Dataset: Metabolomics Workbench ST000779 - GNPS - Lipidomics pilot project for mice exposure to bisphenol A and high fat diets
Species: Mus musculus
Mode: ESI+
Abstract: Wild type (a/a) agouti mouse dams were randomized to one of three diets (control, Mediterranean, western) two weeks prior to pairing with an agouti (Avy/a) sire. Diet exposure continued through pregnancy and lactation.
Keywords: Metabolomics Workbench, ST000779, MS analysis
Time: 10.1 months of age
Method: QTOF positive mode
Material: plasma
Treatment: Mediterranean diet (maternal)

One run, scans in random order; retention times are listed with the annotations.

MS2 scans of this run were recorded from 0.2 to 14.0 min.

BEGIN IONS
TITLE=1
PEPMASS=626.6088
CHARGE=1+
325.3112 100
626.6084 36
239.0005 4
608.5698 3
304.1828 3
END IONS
Ion C39H80NO4+, likely [M+NH4]+ of C39H76O4; structure open. (p = 0.97). RT = 9.7 min.
Assigned peaks: 325.3112 C21H41O2+; 626.6084 C39H80NO4+ precursor
Structure candidates for C39H76O4 [M+NH4]+, most likely first: 2-octadecanoyloxypropyl octadecanoate, CCCCCCCCCCCCCCCCCC(=O)OCC(C)OC(=O)CCCCCCCCCCCCCCCCC, p=0.30; 3-octadecanoyloxypropyl octadecanoate, CCCCCCCCCCCCCCCCCC(=O)OCCCOC(=O)CCCCCCCCCCCCCCCCC, p=0.08; 2-(16-methylheptadecanoyloxy)propyl 16-methylheptadecanoate, CC(C)CCCCCCCCCCCCCCC(=O)OCC(C)OC(=O)CCCCCCCCCCCCCCC(C)C, p=0.05; 2-(2-methylheptadecanoyloxy)propyl 2-methylheptadecanoate, CCCCCCCCCCCCCCCC(C)C(=O)OCC(C)OC(=O)C(C)CCCCCCCCCCCCCCC, p=0.04; 1-(16-methylheptadecanoyloxy)propyl 16-methylheptadecanoate, CCC(OC(=O)CCCCCCCCCCCCCCC(C)C)OC(=O)CCCCCCCCCCCCCCC(C)C, p=0.03; other, p=0.50

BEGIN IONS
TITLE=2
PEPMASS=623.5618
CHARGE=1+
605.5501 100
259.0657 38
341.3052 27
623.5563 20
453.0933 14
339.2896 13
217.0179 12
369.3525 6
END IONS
Ion C39H75O5+, likely [M+H]+ of C39H74O5; structure open. (p = 0.95). RT = 8.6 min.
Assigned peaks: 339.2896 C21H39O3+; 341.3052 C21H41O3+; 605.5501 C39H73O4+ loss of H2O; 623.5563 C39H75O5+ precursor

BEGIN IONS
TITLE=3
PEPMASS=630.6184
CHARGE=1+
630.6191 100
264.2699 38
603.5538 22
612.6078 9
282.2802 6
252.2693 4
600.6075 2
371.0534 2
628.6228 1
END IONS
The ion is C42H80NO2+. Likely class: Sphingolipids. (p = 1.00). RT = 8.4 min.
Assigned peaks: 252.2693 C17H34N+; 264.2699 C18H34N+; 282.2802 C18H36NO+; 600.6075 C41H78NO+ loss of CH2O; 612.6078 C42H78NO+ loss of H2O; 630.6191 C42H80NO2+ precursor

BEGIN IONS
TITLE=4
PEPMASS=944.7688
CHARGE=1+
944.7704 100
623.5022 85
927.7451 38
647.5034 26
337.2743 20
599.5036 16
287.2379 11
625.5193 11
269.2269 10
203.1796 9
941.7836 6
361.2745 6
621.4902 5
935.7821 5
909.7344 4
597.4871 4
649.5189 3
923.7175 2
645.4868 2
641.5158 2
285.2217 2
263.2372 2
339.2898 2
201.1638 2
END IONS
[M+NH4]+ of TG 58:10, C61H98O6 (rule-based lipid annotation). Only the total of carbons and double bonds is known. RT = 9.9 min.
Assigned peaks: 203.1796 C15H23+; 269.2269 C20H29+; 287.2379 C20H31O+; 337.2743 C21H37O3+; 361.2745 C23H37O3+; 597.4871 C39H65O4+; 599.5036 C39H67O4+; 621.4902 C41H65O4+; 623.5022 C41H67O4+; 625.5193 C41H69O4+; 647.5034 C43H67O4+; 909.7344 C61H97O5+ loss of H2O + NH3; 927.7451 C61H99O6+ loss of NH3; 944.7704 C61H102NO6+ precursor

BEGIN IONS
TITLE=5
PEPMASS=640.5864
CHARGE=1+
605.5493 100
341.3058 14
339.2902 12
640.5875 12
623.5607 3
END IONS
Ion C39H78NO5+, likely [M+NH4]+ of C39H74O5; structure open. Likely class: Glycerolipids. (p = 1.00). RT = 8.5 min.
Assigned peaks: 339.2902 C21H39O3+; 341.3058 C21H41O3+; 605.5493 C39H73O4+ loss of H2O + NH3; 640.5875 C39H78NO5+ precursor

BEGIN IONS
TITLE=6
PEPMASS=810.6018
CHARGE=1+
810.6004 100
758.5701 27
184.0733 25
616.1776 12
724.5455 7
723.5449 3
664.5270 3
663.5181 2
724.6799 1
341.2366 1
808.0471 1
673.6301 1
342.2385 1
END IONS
Level 3: PC 38:4 | C46H84NO8P | [M+H]+. Sum composition; the individual chains are not resolved. RT = 8.9 min.
Assigned peaks: 184.0733 C5H15NO4P+; 724.5455 C45H75NO4P+ loss of CH10O4; 758.5701 C42H81NO8P+ loss of C4H4; 810.6004 C46H85NO8P+ precursor

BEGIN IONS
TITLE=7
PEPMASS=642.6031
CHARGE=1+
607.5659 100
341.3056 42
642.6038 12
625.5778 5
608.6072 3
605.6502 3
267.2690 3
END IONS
diacylglycerol; DG 18:0_18:0; C39H76O5; [M+NH4]+. RT = 8.9 min.
Assigned peaks: 341.3056 C21H41O3+; 607.5659 C39H75O4+ loss of H2O + NH3; 625.5778 C39H77O5+ loss of NH3; 642.6038 C39H80NO5+ precursor

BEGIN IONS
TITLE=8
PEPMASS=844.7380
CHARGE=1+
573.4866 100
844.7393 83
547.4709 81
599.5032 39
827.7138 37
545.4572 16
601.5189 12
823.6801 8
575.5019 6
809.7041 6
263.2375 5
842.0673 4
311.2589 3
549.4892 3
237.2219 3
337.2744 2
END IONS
Level 3: TG 50:4 | C53H94O6 | [M+NH4]+. RT = 9.9 min.
Assigned peaks: 263.2375 C18H31O+; 545.4572 C35H61O4+; 547.4709 C35H63O4+; 573.4866 C37H65O4+; 575.5019 C37H67O4+; 599.5032 C39H67O4+; 601.5189 C39H69O4+; 809.7041 C53H93O5+ loss of H2O + NH3; 827.7138 C53H95O6+ loss of NH3; 844.7393 C53H98NO6+ precursor

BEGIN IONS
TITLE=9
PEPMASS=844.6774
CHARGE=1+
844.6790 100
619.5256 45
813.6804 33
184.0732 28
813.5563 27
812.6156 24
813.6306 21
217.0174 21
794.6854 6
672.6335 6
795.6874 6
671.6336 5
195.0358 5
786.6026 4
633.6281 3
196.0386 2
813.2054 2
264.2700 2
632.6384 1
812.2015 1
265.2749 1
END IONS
Lipid: PC 40:1 (C48H94NO8P, [M+H]+). RT = 8.4 min.
Assigned peaks: 184.0732 C5H15NO4P+; 671.6336 C45H83O3+ loss of C3H12NO5P; 672.6335 C44H82NO3+ loss of C4H13O5P; 786.6026 C44H85NO8P+ loss of C4H10; 844.6790 C48H95NO8P+ precursor

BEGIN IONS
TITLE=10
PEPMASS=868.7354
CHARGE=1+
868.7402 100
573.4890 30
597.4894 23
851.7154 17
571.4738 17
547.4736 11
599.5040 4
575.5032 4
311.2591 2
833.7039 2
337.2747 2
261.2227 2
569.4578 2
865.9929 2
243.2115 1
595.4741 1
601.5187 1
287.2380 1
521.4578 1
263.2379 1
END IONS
triacylglycerol; TG 52:6; C55H94O6; [M+NH4]+. Only the total of carbons and double bonds is known. RT = 9.8 min.
Assigned peaks: 243.2115 C18H27+; 261.2227 C18H29O+; 311.2591 C19H35O3+; 337.2747 C21H37O3+; 547.4736 C35H63O4+; 569.4578 C37H61O4+; 571.4738 C37H63O4+; 573.4890 C37H65O4+; 575.5032 C37H67O4+; 595.4741 C39H63O4+; 597.4894 C39H65O4+; 599.5040 C39H67O4+; 601.5187 C39H69O4+; 833.7039 C55H93O5+ loss of H2O + NH3; 851.7154 C55H95O6+ loss of NH3; 868.7402 C55H98NO6+ precursor
